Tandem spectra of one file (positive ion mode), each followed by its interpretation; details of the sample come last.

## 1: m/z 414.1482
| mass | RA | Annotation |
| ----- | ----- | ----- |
| 172.0967 | 7 | C8H14NO3+ |
| 221.1074 | 100 | C15H13N2+ (loss of C6H11NO4S) |
| 222.1107 | 8 |  |
| 247.1228 | 8 | C17H15N2+ (loss of C4H9NO4S) |
| 269.0737 | 11 | C15H13N2OS+ (loss of C6H11NO3) |
| 366.1813 | 28 | C21H24N3O3+ (loss of OS) |
| 367.1838 | 3 |  |
| 414.1484 | 34 | precursor |
-> Likely formula C21H23N3O4S ([M+H]+, ion C21H24N3O4S+). Likely class: Benzothiazepines. Confidence 0.98. RT = 4.2 min.
Chance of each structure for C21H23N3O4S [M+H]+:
- O=C(O)COCCN1CCN(C2=Nc3ccccc3S(=O)c3ccccc32)CC1 (in silico) (0.20)
- not listed (0.80)

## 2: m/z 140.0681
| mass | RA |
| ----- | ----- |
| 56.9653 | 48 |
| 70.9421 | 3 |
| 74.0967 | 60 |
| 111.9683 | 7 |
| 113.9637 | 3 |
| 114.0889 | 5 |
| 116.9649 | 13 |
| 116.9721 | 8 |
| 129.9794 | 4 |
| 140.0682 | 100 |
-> Unassigned. RT = 4.2 min

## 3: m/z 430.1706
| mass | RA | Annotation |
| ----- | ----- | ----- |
| 85.0284 | 9 | C4H5O2+ |
| 89.0597 | 11 | C4H9O2+ |
| 133.0858 | 8 | C6H13O3+ |
| 141.0182 | 34 | C6H5O4+ |
| 145.1012 | 11 | C11H13+ |
| 159.0284 | 16 | C6H7O5+ |
| 173.0963 | 53 | C12H13O+ |
| 191.1066 | 65 | C12H15O2+ |
| 219.1017 | 100 | C13H15O3+ |
| 377.1231 | 9 | C19H21O8+ (loss of 2 H2O + NH3) |
-> Likely formula C19H24O10 ([M+NH4]+, ion C19H28NO10+). Confidence 0.98. RT = 4.3 min.
Chance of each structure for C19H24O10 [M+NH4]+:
- CC(Cc1ccc(C(C)C(=O)OC2OC(C(=O)O)C(O)C(O)C2O)cc1)C(=O)O (0.14)
- CC(Cc1ccc(C(C)C(=O)O)cc1)C(=O)OC1OC(C(=O)O)C(O)C(O)C1O (in silico) (0.04)
- not listed (0.82)

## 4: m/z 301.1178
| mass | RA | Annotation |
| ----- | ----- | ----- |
| 227.1175 | 25 | C14H15N2O+ (loss of C2H2O3) |
| 228.1023 | 6 | C14H14NO2+ (loss of C2H3NO2) |
| 236.9206 | 6 |  |
| 237.9086 | 28 |  |
| 241.0977 | 13 | C14H13N2O2+ (loss of C2H4O2) |
| 255.1127 | 100 | C15H15N2O2+ (loss of CH2O2) |
| 256.0965 | 31 | C15H14NO3+ (loss of CH3NO) |
| 256.1194 | 8 |  |
| 268.0833 | 8 |  |
| 283.1079 | 31 | C16H15N2O3+ (loss of H2O) |
-> Ion formula C16H17N2O4+; adduct and structure open. Confidence 1.00. RT = 4.3 min

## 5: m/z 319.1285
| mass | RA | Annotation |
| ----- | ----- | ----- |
| 200.1053 | 5 |  |
| 210.0906 | 5 | C14H12NO+ (loss of C2H7NO4) |
| 227.1172 | 5 | C14H15N2O+ (loss of C2H4O4) |
| 240.0884 | 6 |  |
| 241.0970 | 25 | C14H13N2O2+ (loss of C2H6O3) |
| 255.1126 | 100 | C15H15N2O2+ (loss of CH2O2 + H2O) |
| 256.0961 | 53 | C15H14NO3+ (loss of CH5NO2) |
| 283.1072 | 43 | C16H15N2O3+ (loss of 2 H2O) |
| 301.1181 | 34 | C16H17N2O4+ (loss of H2O) |
| 302.1017 | 54 | C16H16NO5+ (loss of NH3) |
-> Likely formula C16H18N2O5 ([M+H]+, ion C16H19N2O5+). Confidence 0.88. RT = 4.3 min.
Chance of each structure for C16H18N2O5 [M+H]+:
- C=CC1=C(C)C(=O)NC1=CC1(O)NC(=O)C(CCC(=O)O)=C1C (0.16)
- C=CC1=C(C)C(=O)NC1(O)C=C1NC(=O)C(CCC(=O)O)=C1C (0.15)
- C=CC1=C(C)C(O)(C=C2NC(=O)C(CCC(=O)O)=C2C)NC1=O (0.12)
- C=CC1=C(C)C(=CC2(O)NC(=O)C(CCC(=O)O)=C2C)NC1=O (0.12)
- not listed (0.45)

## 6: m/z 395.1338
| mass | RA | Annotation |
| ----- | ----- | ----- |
| 85.0287 | 4 |  |
| 117.0701 | 3 |  |
| 141.0180 | 21 | C6H5O4+ |
| 145.1011 | 19 | C11H13+ |
| 159.0279 | 2 |  |
| 163.0750 | 3 |  |
| 173.0963 | 30 | C12H13O+ |
| 191.1067 | 100 | C12H15O2+ |
| 192.1094 | 6 |  |
| 219.1010 | 15 | C13H15O3+ (loss of C6H8O6) |
-> Ion formula C19H23O9+; adduct and structure open. Confidence 0.92. RT = 4.3 min.
Chance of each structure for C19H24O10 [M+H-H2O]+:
- CC(Cc1ccc(C(C)C(=O)OC2OC(C(=O)O)C(O)C(O)C2O)cc1)C(=O)O (0.30)
- not listed (0.70)

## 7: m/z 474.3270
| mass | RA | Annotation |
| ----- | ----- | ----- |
| 51.0091 | 4 |  |
| 59.0496 | 21 | C3H7O+ |
| 87.0440 | 18 | C4H7O2+ |
| 89.0598 | 100 | C4H9O2+ |
| 91.8997 | 4 |  |
| 103.0754 | 7 | C5H11O2+ |
| 133.0857 | 65 | C6H13O3+ |
| 147.1018 | 21 | C7H15O3+ |
| 177.1127 | 8 | C8H17O4+ |
-> Likely formula C21H44O10 ([M+NH4]+, ion C21H48NO10+). Likely class: Organooxygen compounds. Confidence 0.99. RT = 4.3 min.
Chance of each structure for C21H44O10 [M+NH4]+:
- CCOCCOCCOCCOCCOCCOCCOCCOCCOCCOC (0.12)
- not listed (0.88)

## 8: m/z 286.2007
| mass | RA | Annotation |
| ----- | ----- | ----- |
| 60.0812 | 10 | C3H10N+ |
| 85.0285 | 100 | C4H5O2+ |
| 86.0318 | 2 |  |
| 97.1012 | 5 | C7H13+ (loss of C8H15NO4) |
| 125.0961 | 2 |  |
| 144.1019 | 3 |  |
| 227.1279 | 11 | C12H19O4+ (loss of C3H9N) |
| 286.2008 | 39 | precursor |
-> Ion formula C15H28NO4+; adduct and structure open. Likely class: Fatty Acyls. Confidence 1.00. RT = 4.4 min

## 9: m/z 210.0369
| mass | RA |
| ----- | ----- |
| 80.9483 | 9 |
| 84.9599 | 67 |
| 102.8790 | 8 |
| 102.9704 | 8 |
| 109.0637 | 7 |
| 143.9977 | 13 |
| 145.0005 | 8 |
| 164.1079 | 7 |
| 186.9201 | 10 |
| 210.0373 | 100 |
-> No confident match or formula. RT = 4.5 min

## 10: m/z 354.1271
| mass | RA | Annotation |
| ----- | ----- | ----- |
| 59.0496 | 2 |  |
| 84.0809 | 12 | C5H10N+ |
| 210.0372 | 19 | C13H8NS+ (loss of C6H12N2O2) |
| 221.1074 | 18 | C15H13N2+ (loss of C4H7NO2S) |
| 247.1227 | 2 |  |
| 253.0792 | 59 | C15H13N2S+ (loss of C4H7NO2) |
| 254.0828 | 5 |  |
| 279.0947 | 9 | C17H15N2S+ (loss of C2H5NO2) |
| 308.8990 | 2 |  |
| 354.1273 | 100 | precursor |
-> Likely formula C19H19N3O2S ([M+H]+, ion C19H20N3O2S+). Likely class: Benzothiazepines. Confidence 0.99. RT = 4.5 min.
Chance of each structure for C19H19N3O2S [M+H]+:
- O=C(O)CN1CCN(C2=Nc3ccccc3Sc3ccccc32)CC1 (in silico) (0.20)
- not listed (0.80)

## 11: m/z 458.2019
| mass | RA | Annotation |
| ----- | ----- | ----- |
| 59.0496 | 5 | C3H7O+ |
| 87.0440 | 28 | C4H7O2+ |
| 141.0181 | 8 | C6H5O4+ |
| 151.0754 | 100 | C9H11O2+ |
| 191.0774 | 5 |  |
| 230.1279 | 6 |  |
| 247.1320 | 36 | C15H19O3+ |
| 265.1432 | 21 | C15H21O4+ (loss of C6H11NO6) |
| 396.9007 | 5 |  |
| 422.4479 | 7 |  |
-> Likely formula C21H28O10 ([M+NH4]+, ion C21H32NO10+). Likely class: Organooxygen compounds. Confidence 0.96. RT = 4.5 min.
Chance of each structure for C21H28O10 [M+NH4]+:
- gamma-CEHC glucuronide, Cc1c(OC2OC(C(=O)O)C(O)C(O)C2O)cc2c(c1C)OC(C)(CCC(=O)O)CC2 (0.36)
- Cc1c(O)cc2c(c1C)OC(C)(CCC(=O)OC1OC(C(=O)O)C(O)C(O)C1O)CC2 (in silico) (0.04)
- not listed (0.60)

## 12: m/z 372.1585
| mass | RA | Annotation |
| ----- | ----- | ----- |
| 148.0505 | 25 | C7H6N3O+ from *Cn1nc2ccccn2c1=O |
| 148.0869 | 6 | C8H10N3+ |
| 176.0818 | 100 | C9H10N3O+ from *CCCn1nc2ccccn2c1=O |
| 177.0854 | 5 |  |
| 372.1587 | 76 | precursor |
-> [M+H]+ of C19H22ClN5O: Trazodone, O=c1n(CCCN2CCN(c3cccc(Cl)c3)CC2)nc2ccccn12. Likely class: Diazinanes. Confidence 1.00. RT = 4.5 min.
Chance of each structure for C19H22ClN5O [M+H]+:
- Trazodone, O=c1n(CCCN2CCN(c3cccc(Cl)c3)CC2)nc2ccccn12 (1.00)
- not listed (0.00)

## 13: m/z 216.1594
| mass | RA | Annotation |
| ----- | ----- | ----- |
| 135.1168 | 29 | C10H15+ (loss of CH7NO3) |
| 145.1014 | 8 | C11H13+ (loss of H9NO3) |
| 151.9379 | 31 |  |
| 152.1437 | 26 | C10H18N+ (loss of CH2O2 + H2O) |
| 152.9384 | 8 |  |
| 153.1279 | 23 | C10H17O+ (loss of CH5NO2) |
| 157.0261 | 29 |  |
| 170.1533 | 9 | C10H20NO+ (loss of CH2O2) |
| 198.1488 | 100 | C11H20NO2+ (loss of H2O) |
| 198.1855 | 48 |  |
-> Likely formula C11H21NO3 ([M+H]+, ion C11H22NO3+). Confidence 0.96. RT = 4.6 min

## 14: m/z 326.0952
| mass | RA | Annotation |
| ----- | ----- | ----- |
| 195.0916 | 6 | C13H11N2+ (loss of C4H5NO2S) |
| 207.0913 | 37 | C14H11N2+ (loss of C3H5NO2S) |
| 221.1080 | 6 | C15H13N2+ (loss of C2H3NO2S) |
| 235.0864 | 55 | C15H11N2O+ (loss of C2H5NOS) |
| 250.1337 | 22 | C16H16N3+ (loss of CO2S) |
| 278.1281 | 18 | C17H16N3O+ (loss of OS) |
| 283.0529 | 86 | C15H11N2O2S+ (loss of C2H5N) |
| 284.0587 | 6 |  |
| 298.1003 | 16 | C16H16N3OS+ (loss of CO) |
| 326.0959 | 100 | precursor |
-> Best ion formula, uncertain: C17H16N3O2S+. Confidence 0.80. RT = 4.6 min

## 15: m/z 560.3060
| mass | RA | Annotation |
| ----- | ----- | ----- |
| 141.0181 | 7 | C6H5O4+ |
| 143.0857 | 5 | C11H11+ |
| 253.1956 | 8 | C19H25+ |
| 271.2067 | 19 | C19H27O+ |
| 283.2049 | 6 | C20H27O+ |
| 295.2049 | 28 | C21H27O+ |
| 301.2155 | 9 | C20H29O2+ |
| 313.2148 | 44 |  |
| 331.2269 | 100 | C21H31O3+ |
| 349.2376 | 18 | C21H33O4+ |
-> Likely formula C27H42O11 ([M+NH4]+, ion C27H46NO11+). Likely class: Steroids and steroid derivatives. Confidence 0.94. RT = 4.6 min.
Chance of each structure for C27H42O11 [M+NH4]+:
- Cortolone-3-glucuronide, CC12CC(OC3OC(C(=O)O)C(O)C(O)C3O)CCC1CCC1C2C(=O)CC2(C)C1CCC2(O)C(O)CO (0.44)
- CC12CCC(OC3OC(C(=O)O)C(O)C(O)C3O)CC1CCC1C2C(=O)CC2(C)C1CCC2(O)C(O)CO (0.18)
- not listed (0.38)

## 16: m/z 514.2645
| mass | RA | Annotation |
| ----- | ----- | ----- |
| 117.0700 | 8 | C9H9+ |
| 141.0184 | 11 | C6H5O4+ |
| 199.1474 | 12 | C15H19+ |
| 227.1433 | 11 | C16H19O+ |
| 239.1796 | 23 | C18H23+ |
| 257.1896 | 99 | C18H25O+ |
| 258.1932 | 6 |  |
| 285.1845 | 37 | C19H25O2+ |
| 303.1942 | 100 | C19H27O3+ |
| 336.0416 | 7 |  |
-> Ion formula C25H40NO10+; adduct and structure open. This ion alone may not settle the call. Confidence 0.90. RT = 4.6 min

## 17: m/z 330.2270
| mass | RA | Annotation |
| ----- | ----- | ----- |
| 60.0813 | 8 | C3H10N+ |
| 67.0546 | 22 | C5H7+ |
| 85.0288 | 29 | C4H5O2+ |
| 109.1012 | 100 | C8H13+ |
| 127.1116 | 40 | C8H15O+ |
| 145.0498 | 5 | C6H9O4+ (loss of C11H23NO) |
| 182.1169 | 4 | C10H16NO2+ (loss of C7H16O3) |
| 328.2021 | 4 |  |
| 330.2268 | 80 | precursor |
-> Ion formula C17H32NO5+; adduct and structure open. Confidence 1.00. RT = 4.6 min

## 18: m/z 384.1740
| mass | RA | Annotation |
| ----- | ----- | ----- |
| 158.1176 | 10 | C8H16NO2+ |
| 210.0370 | 4 | C13H8NS+ from *C1=Nc2ccccc2Sc2ccccc21 |
| 221.1074 | 17 | C15H13N2+ (loss of C6H13NO2S) |
| 247.1228 | 2 | C17H15N2+ (loss of C4H11NO2S) |
| 253.0792 | 100 | C15H13N2S+ (loss of C6H13NO2) |
| 254.0822 | 8 |  |
| 279.0946 | 16 | C17H15N2S+ (loss of C4H11NO2) |
| 384.1741 | 44 | precursor |
-> [M+H]+ of Quetiapine (C21H25N3O2S); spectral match. OCCOCCN1CCN(C2=Nc3ccccc3Sc3ccccc32)CC1. (Benzothiazepines). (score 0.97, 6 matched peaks). RT = 4.7 min

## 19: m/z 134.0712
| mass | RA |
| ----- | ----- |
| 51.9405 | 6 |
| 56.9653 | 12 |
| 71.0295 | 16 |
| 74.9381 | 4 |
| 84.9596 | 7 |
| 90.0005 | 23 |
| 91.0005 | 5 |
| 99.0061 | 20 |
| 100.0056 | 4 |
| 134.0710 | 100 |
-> Unknown. RT = 4.7 min

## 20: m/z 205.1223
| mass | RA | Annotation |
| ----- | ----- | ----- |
| 107.0491 | 36 | C7H7O+ (loss of C6H10O) |
| 113.9637 | 6 |  |
| 117.0698 | 26 | C9H9+ (loss of C4H8O2) |
| 119.0856 | 12 | C9H11+ (loss of C4H6O2) |
| 128.9504 | 5 |  |
| 159.1169 | 77 | C12H15+ (loss of CH2O2) |
| 163.0754 | 100 | C10H11O2+ (loss of C3H6) |
| 164.0788 | 5 |  |
| 177.0907 | 11 | C11H13O2+ (loss of C2H4) |
| 205.1217 | 10 | precursor |
-> Ion formula C13H17O2+; adduct and structure open. Likely class: Phenylpropanoic acids. Confidence 1.00. RT = 4.7 min

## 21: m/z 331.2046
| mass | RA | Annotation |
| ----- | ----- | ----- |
| 95.0854 | 8 | C7H11+ |
| 182.1177 | 13 | C10H16NO2+ (loss of C6H15NOS) |
| 210.1850 | 100 | C13H24NO+ (loss of C3H7NO2S) |
| 211.1893 | 8 |  |
| 251.1459 | 8 | C15H23OS+ (loss of CH8N2O2) |
| 268.1734 | 32 | C15H26NOS+ (loss of CH5NO2) |
| 308.1254 | 9 |  |
| 308.9007 | 23 |  |
| 314.1792 | 26 | C16H28NO3S+ (loss of NH3) |
| 331.2036 | 72 | precursor |
-> Ion formula C16H31N2O3S+; adduct and structure open. Likely class: Carboxylic acids and derivatives. Confidence 0.96. RT = 4.7 min

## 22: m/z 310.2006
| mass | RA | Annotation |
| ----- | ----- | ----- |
| 60.0812 | 5 | C3H10N+ |
| 81.0700 | 6 | C6H9+ |
| 85.0285 | 100 | C4H5O2+ |
| 101.0597 | 11 | C5H9O2+ |
| 105.0700 | 5 | C8H9+ |
| 121.1012 | 8 | C9H13+ (loss of C8H15NO4) |
| 156.0768 | 5 |  |
| 157.0497 | 7 | C7H9O4+ (loss of C10H19N) |
| 251.1276 | 7 | C14H19O4+ (loss of C3H9N) |
| 310.2006 | 33 | precursor |
-> acylcarnitine; CAR 10:3; C17H27NO4; [M+H]+. RT = 4.8 min

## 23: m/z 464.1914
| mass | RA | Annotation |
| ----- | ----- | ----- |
| 84.0810 | 3 |  |
| 112.0757 | 4 |  |
| 137.0598 | 13 | C8H9O2+ |
| 175.0753 | 4 |  |
| 203.0703 | 75 | C12H11O3+ |
| 204.0736 | 4 |  |
| 288.1589 | 100 | C17H22NO3+ (loss of C6H8O6) |
| 289.1622 | 10 |  |
| 464.1904 | 7 | precursor |
-> Likely formula C23H29NO9 ([M+H]+, ion C23H30NO9+). Likely class: Organooxygen compounds. Confidence 0.99. RT = 4.8 min.
Chance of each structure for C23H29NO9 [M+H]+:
- COc1cc(C=CC=CC(=O)N2CCCCC2)ccc1OC1OC(C(=O)O)C(O)C(O)C1O (in silico) (0.21)
- COc1ccc(C=CC=CC(=O)N2CCCCC2)cc1OC1OC(C(=O)O)C(O)C(O)C1O (in silico) (0.03)
- not listed (0.76)

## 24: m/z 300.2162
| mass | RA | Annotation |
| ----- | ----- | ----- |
| 60.0812 | 9 | C3H10N+ |
| 69.0702 | 11 | C5H9+ |
| 85.0285 | 100 | C4H5O2+ |
| 111.1168 | 9 | C8H15+ (loss of C8H15NO4) |
| 121.1010 | 2 |  |
| 139.1118 | 17 | C9H15O+ (loss of C7H15NO3) |
| 144.1020 | 2 |  |
| 171.0651 | 4 |  |
| 241.1436 | 13 | C13H21O4+ (loss of C3H9N) |
| 300.2161 | 42 | precursor |
-> Fragments are those of a acylcarnitine. Mass fits CAR 9:1, C16H29NO4, as [M+H]+. RT = 4.8 min

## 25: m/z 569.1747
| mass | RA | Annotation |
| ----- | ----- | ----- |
| 124.0878 | 7 |  |
| 146.9136 | 6 |  |
| 198.1882 | 6 |  |
| 217.7545 | 7 |  |
| 279.0916 | 35 |  |
| 291.0911 | 100 |  |
| 292.0898 | 6 |  |
| 398.1290 | 93 | C19H20N5O3S+ (loss of C6H9N3OS) |
| 444.3614 | 6 |  |
| 486.0626 | 8 |  |
-> Likely formula C25H28N8O4S2 ([M+H]+, ion C25H29N8O4S2+). Likely class: Benzene and substituted derivatives. Confidence 0.92. RT = 4.8 min.
Chance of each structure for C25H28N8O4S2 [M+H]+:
- Cc1cc(C)nc(NS(=O)(=O)c2ccc(NCNc3ccc(S(=O)(=O)Nc4nc(C)cc(C)n4)cc3)cc2)n1 (in silico) (0.19)
- Cc1cc(NS(=O)(=O)c2ccc(NCNc3ccc(S(=O)(=O)Nc4cc(C)nc(C)n4)cc3)cc2)nc(C)n1 (in silico) (0.03)
- not listed (0.78)

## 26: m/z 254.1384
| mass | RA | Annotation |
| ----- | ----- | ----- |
| 145.1010 | 19 | C11H13+ (loss of C2H7NO4) |
| 163.0753 | 24 | C10H11O2+ (loss of C3H9NO2) |
| 173.0967 | 8 | C12H13O+ (loss of CH7NO3) |
| 190.1228 | 2 |  |
| 191.1066 | 100 | C12H15O2+ (loss of CH5NO2) |
| 192.1109 | 6 |  |
| 213.9220 | 3 |  |
| 219.1017 | 98 | C13H15O3+ (loss of H2O + NH3) |
| 220.1052 | 3 |  |
| 254.1386 | 35 | precursor |
-> [M+NH4]+ of C13H16O4: Ibuprofen carboxy acid, CC(Cc1ccc(C(C)C(=O)O)cc1)C(=O)O. Likely class: Phenylpropanoic acids. Confidence 0.92. RT = 4.8 min.
Chance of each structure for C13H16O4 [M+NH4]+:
- Ibuprofen carboxy acid, CC(Cc1ccc(C(C)C(=O)O)cc1)C(=O)O (0.92)
- not listed (0.08)

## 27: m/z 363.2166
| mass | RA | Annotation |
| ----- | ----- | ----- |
| 97.0648 | 24 | C6H9O+ |
| 121.0647 | 85 | C8H9O+ |
| 123.0805 | 13 | C8H11O+ |
| 147.1167 | 12 | C11H15+ |
| 267.1740 | 19 | C19H23O+ (loss of C2H8O4) |
| 269.1895 | 14 | C19H25O+ (loss of C2H6O4) |
| 297.1844 | 12 | C20H25O2+ (loss of CH6O3) |
| 309.1839 | 23 | C21H25O2+ (loss of 3 H2O) |
| 327.1952 | 30 | C21H27O3+ (loss of 2 H2O) |
| 363.2167 | 100 | precursor |
-> Putatively Hydrocortisone (C21H30O5, [M+H]+): CC12CCC(=O)C=C1CCC1C2C(O)CC2(C)C1CCC2(O)C(=O)CO. Compound class: Lipids and lipid-like molecules > Steroids and steroid derivatives. RT = 4.9 min

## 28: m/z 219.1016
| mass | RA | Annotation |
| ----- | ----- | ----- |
| 107.0490 | 4 | C7H7O+ (loss of C6H8O2) |
| 117.0698 | 4 | C9H9+ (loss of C4H6O3) |
| 145.1011 | 36 | C11H13+ (loss of C2H2O3) |
| 155.0853 | 23 | C12H11+ (loss of CH2O2 + H2O) |
| 163.0753 | 65 | C10H11O2+ (loss of C3H4O) |
| 173.0961 | 62 | C12H13O+ (loss of CH2O2) |
| 174.0997 | 4 |  |
| 176.9712 | 4 |  |
| 191.1064 | 33 | C12H15O2+ (loss of CO) |
| 219.1017 | 100 | precursor |
-> Ion formula C13H15O3+; adduct and structure open. Likely class: Phenylpropanoic acids. Confidence 1.00. RT = 4.9 min

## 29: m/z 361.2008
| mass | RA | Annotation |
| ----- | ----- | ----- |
| 93.0696 | 3 | C7H9+ |
| 105.0698 | 3 | C8H9+ |
| 121.0646 | 9 | C8H9O+ |
| 145.1013 | 3 | C11H13+ |
| 163.1118 | 52 | C11H15O+ (loss of C10H14O4) |
| 164.1147 | 3 |  |
| 265.1581 | 4 | C19H21O+ (loss of C2H8O4) |
| 299.1644 | 3 | C19H23O3+ (loss of C2H6O2) |
| 343.1899 | 4 | C21H27O4+ (loss of H2O) |
| 361.2011 | 100 | precursor |
-> Level 3: C21H28O5 | [M+H]+ | Cortisone or isomer | CC12CCC(=O)C=C1CCC1C2C(=O)CC2(C)C1CCC2(O)C(=O)CO. (Lipids and lipid-like molecules > Steroids and steroid derivatives). RT = 4.9 min

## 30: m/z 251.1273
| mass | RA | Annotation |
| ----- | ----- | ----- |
| 81.0698 | 5 | C6H9+ (loss of C8H10O4) |
| 84.9596 | 4 |  |
| 85.0286 | 6 | C4H5O2+ (loss of C10H14O2) |
| 95.0859 | 4 |  |
| 120.0446 | 9 |  |
| 123.0452 | 3 |  |
| 137.0596 | 100 | C8H9O2+ (loss of C6H10O2) |
| 189.0908 | 9 | C12H13O2+ (loss of C2H6O2) |
| 215.1073 | 20 | C14H15O2+ (loss of 2 H2O) |
| 233.1173 | 33 | C14H17O3+ (loss of H2O) |
-> Ion formula C14H19O4+; adduct and structure open. Likely class: Benzopyrans. Confidence 1.00. RT = 4.9 min

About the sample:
Organism: Homo sapiens
Acquired on: Q Exactive
Sample metadata: extract: 80% ethanol; method: Kinetex 1.7 um C18; material: serum (NIST SRM 1950); dose: dilution factor 1
Study: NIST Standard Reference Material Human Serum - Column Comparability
